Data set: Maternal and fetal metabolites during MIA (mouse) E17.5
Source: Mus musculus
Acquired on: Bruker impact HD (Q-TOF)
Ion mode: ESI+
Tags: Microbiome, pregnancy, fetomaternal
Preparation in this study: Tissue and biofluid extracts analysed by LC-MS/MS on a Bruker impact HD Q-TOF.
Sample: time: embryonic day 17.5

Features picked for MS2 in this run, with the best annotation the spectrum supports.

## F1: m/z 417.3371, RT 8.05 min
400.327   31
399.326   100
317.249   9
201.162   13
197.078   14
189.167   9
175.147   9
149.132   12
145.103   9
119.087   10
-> Composition C27H45O3+; not identified further.
Annotated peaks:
149.132 = C11H17+
399.326 = C27H43O2+ (H2O lost)
Chance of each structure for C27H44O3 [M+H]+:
Calcitriol, C=C1C(=CC=C2CCCC3(C)C2CCC3C(C)CCCC(C)(C)O)CC(O)CC1O 24%
Secalciferol, C=C1CCC(O)CC1=CC=C1CCCC2(C)C1CCC2C(C)CCC(O)C(C)(C)O 10%
Tacalcitol, C=C1C(=CC=C2CCCC3(C)C2CCC3C(C)CCC(O)C(C)C)CC(O)CC1O 6%
3-hydroxy-5-cholestenoic acid, CC(CCCC(C)C1CCC2C3CC=C4CC(O)CCC4(C)C3CCC12C)C(=O)O 5%
not listed 55%

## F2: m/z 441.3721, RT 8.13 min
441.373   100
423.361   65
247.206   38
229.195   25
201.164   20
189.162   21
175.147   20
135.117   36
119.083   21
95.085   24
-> Composition C30H49O2+; not identified further. Class: Prenol lipids.
Annotated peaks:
95.085 = C7H11+
135.117 = C10H15+
175.147 = C13H19+
201.164 = C15H21+
229.195 = C17H25+
247.206 = C17H27O+ (C13H22O lost)
423.361 = C30H47O+ (H2O lost)
441.373 = C30H49O2+ precursor
Chance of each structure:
Soyaspongenol C, CC1(C)C=CC2(C)CCC3(C)C(=CCC4C5(C)CCC(O)C(C)(CO)C5CCC43C)C2C1 as [M+H]+ 8%
soyasapogenol B, CC1(C)CC(O)C2(C)CCC3(C)C(=CCC4C5(C)CCC(O)C(C)(CO)C5CCC43C)C2C1 as [M+H-H2O]+ 7%
Betulinaldehyde, C=C(C)C1CCC2(C=O)CCC3(C)C(CCC4C5(C)CCC(O)C(C)(C)C5CCC43C)C12 as [M+H]+ 3%
not listed 82%

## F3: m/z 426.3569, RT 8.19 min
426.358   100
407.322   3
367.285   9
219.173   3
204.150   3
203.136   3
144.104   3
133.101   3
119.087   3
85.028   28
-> Composition C25H48NO4+; not identified further. Class: Fatty Acyls.
Annotated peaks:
85.028 = C4H5O2+
133.101 = C10H13+
204.150 = C14H20O+•
426.358 = C25H48NO4+ precursor

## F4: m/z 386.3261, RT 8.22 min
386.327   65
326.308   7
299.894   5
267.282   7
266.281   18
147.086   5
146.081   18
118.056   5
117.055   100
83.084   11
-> Composition C22H44NO4+; not identified further.
Annotated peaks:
117.055 = C5H9O3+
146.081 = C6H12NO3+
386.327 = C22H44NO4+ precursor

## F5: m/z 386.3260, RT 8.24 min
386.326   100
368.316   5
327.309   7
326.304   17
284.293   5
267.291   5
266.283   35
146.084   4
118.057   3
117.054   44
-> Composition C22H44NO4+; not identified further.
Annotated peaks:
117.054 = C5H9O3+
266.283 = C18H36N+ (C4H8O4 lost)
326.304 = C20H40NO2+ (C2H4O2 lost)
368.316 = C22H42NO3+ (H2O lost)
386.326 = C22H44NO4+ precursor

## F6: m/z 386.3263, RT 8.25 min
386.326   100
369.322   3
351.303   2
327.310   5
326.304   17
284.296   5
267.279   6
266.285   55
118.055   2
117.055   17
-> Composition C22H44NO4+; not identified further.
Annotated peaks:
117.055 = C5H9O3+
266.285 = C18H36N+ (C4H8O4 lost)
386.326 = C22H44NO4+ precursor

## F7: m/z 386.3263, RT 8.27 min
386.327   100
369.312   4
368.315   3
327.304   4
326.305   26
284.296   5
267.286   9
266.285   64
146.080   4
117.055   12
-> Composition C22H44NO4+; not identified further. Class: Carboxylic acids and derivatives.
Annotated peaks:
117.055 = C5H9O3+
266.285 = C18H36N+ (C4H8O4 lost)
326.305 = C20H40NO2+ (C2H4O2 lost)
368.315 = C22H42NO3+ (H2O lost)
386.327 = C22H44NO4+ precursor

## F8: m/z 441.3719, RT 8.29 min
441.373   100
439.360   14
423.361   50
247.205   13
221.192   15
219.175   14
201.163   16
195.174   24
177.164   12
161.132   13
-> Composition C30H49O2+; not identified further.
Annotated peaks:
161.132 = C12H17+
177.164 = C13H21+
195.174 = C13H23O+
201.163 = C15H21+
247.205 = C17H27O+ (C13H22O lost)
423.361 = C30H47O+ (H2O lost)
441.373 = C30H49O2+ precursor
Chance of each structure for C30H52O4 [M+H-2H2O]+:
Protopanaxatriol, CC(C)=CCCC(C)(O)C1CCC2(C)C1C(O)CC1C3(C)CCC(O)C(C)(C)C3C(O)CC12C 30%
not listed 70%

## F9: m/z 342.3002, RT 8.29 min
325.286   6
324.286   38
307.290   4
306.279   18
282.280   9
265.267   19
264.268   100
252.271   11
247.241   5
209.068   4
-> Composition C20H40NO3+; not identified further. Another ion of the same compound would help confirm this.
Annotated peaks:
247.241 = C18H31+ (C2H9NO3 lost)
264.268 = C18H34N+ (C2H6O3 lost)
306.279 = C20H36NO+ (2 H2O lost)

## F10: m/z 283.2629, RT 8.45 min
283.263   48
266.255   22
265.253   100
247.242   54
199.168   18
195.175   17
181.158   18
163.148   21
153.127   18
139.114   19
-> Composition C18H35O2+; not identified further.
Annotated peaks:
153.127 = C10H17O+ (C8H18O lost)
181.158 = C12H21O+ (C6H14O lost)
195.175 = C13H23O+ (C5H12O lost)
199.168 = C12H23O2+ (C6H12 lost)
247.242 = C18H31+ (2 H2O lost)
265.253 = C18H33O+ (H2O lost)
283.263 = C18H35O2+ precursor

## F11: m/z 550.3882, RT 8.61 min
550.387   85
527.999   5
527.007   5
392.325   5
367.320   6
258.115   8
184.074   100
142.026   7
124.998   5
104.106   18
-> lysophosphatidylcholine; LPC 20:1; C28H56NO7P; [M+H]+.
Annotated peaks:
142.026 = C2H9NO4P+
184.074 = C5H15NO4P+
367.320 = C23H43O3+ (C5H14NO4P lost)
550.387 = C28H57NO7P+ precursor

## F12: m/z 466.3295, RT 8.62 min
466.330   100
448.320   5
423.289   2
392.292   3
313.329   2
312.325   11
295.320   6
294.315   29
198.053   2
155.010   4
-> Likely formula C23H48NO6P ([M+H]+, ion C23H49NO6P+).
Annotated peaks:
155.010 = C3H8O5P+
198.053 = C5H13NO5P+
294.315 = C20H40N+ (C3H9O6P lost)
312.325 = C20H42NO+ (C3H7O5P lost)
392.292 = C20H43NO4P+ (C3H6O2 lost)
448.320 = C23H47NO5P+ (H2O lost)
466.330 = C23H49NO6P+ precursor
Chance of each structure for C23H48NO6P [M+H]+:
CCCCCCCCC=CCCCCCCCCNCCOP(=O)(O)OCC(O)CO (in silico) 9%
not listed 91%

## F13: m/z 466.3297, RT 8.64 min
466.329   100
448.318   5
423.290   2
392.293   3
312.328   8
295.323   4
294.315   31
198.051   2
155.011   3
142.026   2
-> Likely formula C23H48NO6P ([M+H]+, ion C23H49NO6P+).
Annotated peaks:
142.026 = C2H9NO4P+
155.011 = C3H8O5P+
294.315 = C20H40N+ (C3H9O6P lost)
392.293 = C20H43NO4P+ (C3H6O2 lost)
448.318 = C23H47NO5P+ (H2O lost)
466.329 = C23H49NO6P+ precursor
Chance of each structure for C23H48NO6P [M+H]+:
CCCCCCCCC=CCCCCCCCCNCCOP(=O)(O)OCC(O)CO (in silico) 9%
not listed 91%

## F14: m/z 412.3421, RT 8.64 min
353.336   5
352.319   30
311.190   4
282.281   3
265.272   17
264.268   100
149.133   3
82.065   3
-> Composition C24H46NO4+; not identified further.
Annotated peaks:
264.268 = C18H34N+ (C6H12O4 lost)

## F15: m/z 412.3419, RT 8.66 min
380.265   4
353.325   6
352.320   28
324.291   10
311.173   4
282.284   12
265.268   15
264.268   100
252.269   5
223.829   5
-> Composition C24H46NO4+; not identified further.
Annotated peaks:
252.269 = C17H34N+ (C7H12O4 lost)
264.268 = C18H34N+ (C6H12O4 lost)
352.320 = C22H42NO2+ (C2H4O2 lost)

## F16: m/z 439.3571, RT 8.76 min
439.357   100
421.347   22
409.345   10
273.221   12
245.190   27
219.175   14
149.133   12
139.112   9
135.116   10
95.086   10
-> Composition C30H47O2+; not identified further.
Annotated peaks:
95.086 = C7H11+
135.116 = C10H15+
139.112 = C9H15O+
149.133 = C11H17+
219.175 = C15H23O+
245.190 = C17H25O+ (C13H22O lost)
273.221 = C19H29O+ (C11H18O lost)
409.345 = C29H45O+ (CH2O lost)
421.347 = C30H45O+ (H2O lost)
439.357 = C30H47O2+ precursor

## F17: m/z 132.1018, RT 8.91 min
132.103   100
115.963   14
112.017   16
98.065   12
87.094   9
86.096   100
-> Likely formula C6H13NO2 ([M+H]+, ion C6H14NO2+).
Annotated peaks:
86.096 = C5H12N+ (CH2O2 lost)
132.103 = C6H14NO2+ precursor
Chance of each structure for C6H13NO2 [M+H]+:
Isoleucine, CCC(C)C(N)C(=O)O 30%
Leucine, CC(C)CC(N)C(=O)O 4%
not listed 66%

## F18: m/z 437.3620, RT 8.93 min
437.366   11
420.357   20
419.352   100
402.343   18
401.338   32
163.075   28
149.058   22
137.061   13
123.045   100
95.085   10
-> Likely formula C27H48O4 ([M+H]+, ion C27H49O4+).
Annotated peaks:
95.085 = C7H11+
123.045 = C7H7O2+
163.075 = C10H11O2+
419.352 = C27H47O3+ (H2O lost)
437.366 = C27H49O4+ precursor

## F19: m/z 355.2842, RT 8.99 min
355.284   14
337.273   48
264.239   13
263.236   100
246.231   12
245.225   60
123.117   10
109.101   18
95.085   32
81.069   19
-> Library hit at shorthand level: MG 18:2 | C21H38O4 | [M+H]+. The chain is known only by its carbons and double bonds.
Annotated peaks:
81.069 = C6H9+
95.085 = C7H11+
109.101 = C8H13+
123.117 = C9H15+
245.225 = C18H29+ (C3H10O4 lost)
263.236 = C18H31O+ (C3H8O3 lost)
337.273 = C21H37O3+ (H2O lost)
355.284 = C21H39O4+ precursor

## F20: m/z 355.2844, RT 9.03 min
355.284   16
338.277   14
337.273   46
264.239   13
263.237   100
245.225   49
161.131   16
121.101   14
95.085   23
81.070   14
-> [M+H]+ of MG 18:2, C21H38O4; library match, given at the level the spectrum supports.
Annotated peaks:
81.070 = C6H9+
95.085 = C7H11+
121.101 = C9H13+
161.131 = C12H17+ (C9H22O4 lost)
245.225 = C18H29+ (C3H10O4 lost)
263.237 = C18H31O+ (C3H8O3 lost)
337.273 = C21H37O3+ (H2O lost)
355.284 = C21H39O4+ precursor
